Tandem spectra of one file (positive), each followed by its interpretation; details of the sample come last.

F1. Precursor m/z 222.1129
222.1128 100 C12H16NO3+ precursor
119.0495 61 C8H7O+
58.0657 59 C3H8N+
178.1231 56 C11H16NO+
165.0550 27 C9H9O3+
93.0700 19 C7H9+
91.0544 18 C7H7+
135.0446 14 C8H7O2+
163.0390 12 C9H7O3+
141.9588 12
113.9641 10
200.9732 10
121.0652 10 C8H9O+
155.9749 8
159.9695 7
59.0735 6
120.0527 6
60.0813 6 C3H10N+
179.1261 5
79.0546 5 C6H7+
177.9566 5
156.9828 3
137.9646 3
163.0755 2
136.0479 2
193.9052 2
59.0691 2
88.0144 2
150.1720 2
95.9490 2
Call: The ion is C12H16NO3+. Confidence 1.00. Elutes at 142 s.

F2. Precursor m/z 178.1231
178.1230 100 C11H16NO+ precursor
119.0495 50 C8H7O+
58.0656 26 C3H8N+
88.0219 15
91.0545 13 C7H7+
121.0654 8 C8H9O+
131.9748 8
73.0290 7
151.8446 5
64.9303 5
149.9860 5
Call: The ion is C11H16NO+. Confidence 0.99. Elutes at 150 s.
Candidates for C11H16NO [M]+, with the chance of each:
  0.19 (2-formylphenyl)methyl-trimethylazanium, C[N+](C)(C)Cc1ccccc1C=O
  0.09 [(E)-2-(4-hydroxyphenyl)ethenyl]-trimethylazanium, C[N+](C)(C)C=Cc1ccc(O)cc1
  0.05 (3-formylphenyl)methyl-trimethylazanium, C[N+](C)(C)Cc1cccc(C=O)c1
  0.04 trimethyl(phenacyl)azanium, C[N+](C)(C)CC(=O)c1ccccc1
  0.63 not listed

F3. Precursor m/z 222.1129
222.1128 100 C12H16NO3+ precursor
119.0495 56 C8H7O+
178.1230 49 C11H16NO+
58.0656 49 C3H8N+
165.0549 23 C9H9O3+
93.0700 17 C7H9+
163.0391 14 C9H7O3+
91.0543 14 C7H7+
141.9588 10
135.0443 10 C8H7O2+
121.0653 9 C8H9O+
113.9639 9
179.1265 8
200.9732 7
155.9750 7
59.0735 6
60.0812 6 C3H10N+
79.0545 5 C6H7+
159.9691 4
177.9565 4
182.9028 3
137.9644 2
118.0415 2
193.8573 2
92.0576 2
131.9746 2
120.0529 2
98.8829 2
70.0005 2
109.0021 2
156.9823 2
141.9726 2
50.0733 1
Call: The ion is C12H16NO3+. Confidence 1.00. Elutes at 152 s.

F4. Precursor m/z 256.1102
238.0996 100 C13H17ClNO+
167.0499 26 C9H10ClN+•
220.0889 18 C13H15ClN+
240.0968 17
239.1035 14
256.1102 13 C13H19ClNO2+ precursor
140.0685 12
232.9284 9
70.0655 9 C4H8N+
84.9600 7
168.0584 6 C9H11ClN+
102.0917 5 C5H12NO+
210.1046 5 C12H17ClN+
158.9281 4
176.9393 4
169.0468 4
221.0921 4
216.9510 4
186.9229 3
123.1171 3
125.0155 3
185.1206 3
133.0865 3
66.9514 3
188.2167 3
50.9472 3
66.8945 2
63.0287 2
Call: Ion C13H19ClNO2+, likely [M+H]+ of C13H18ClNO2; structure open. Confidence 0.98. Elutes at 156 s.
Candidates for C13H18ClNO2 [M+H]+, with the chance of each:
  0.17 Radafaxine, CC1NC(C)(C)COC1(O)c1cccc(Cl)c1
  0.04 hydroxybupropion, CC(NC(C)(C)CO)C(=O)c1cccc(Cl)c1
  0.79 not listed

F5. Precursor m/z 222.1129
222.1129 100 C12H16NO3+ precursor
58.0657 68 C3H8N+
119.0495 64 C8H7O+
178.1231 50 C11H16NO+
165.0551 28 C9H9O3+
91.0544 19 C7H7+
93.0701 17 C7H9+
135.0443 14 C8H7O2+
73.0652 13 C4H9O+
141.9592 13
163.0392 12 C9H7O3+
121.0653 12 C8H9O+
113.9640 9
155.9752 8
179.1263 7
79.0545 6 C6H7+
159.9694 6
59.0735 6
200.9727 6
120.0527 5
59.0497 5 C3H7O+
118.0415 5
60.0813 4 C3H10N+
174.9935 4
182.9621 4
182.9032 3
131.9750 3
164.9202 3
177.9569 3
216.1276 2
131.1071 2
127.9027 2
170.9944 2
82.9287 2
Call: The ion is C12H16NO3+. Confidence 1.00. Elutes at 162 s.

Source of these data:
Sample origin: Homo sapiens
Mass spectrometer: Q Exactive
Material: serum
Project: U19 T1000 Serum Untargeted Metabolomics
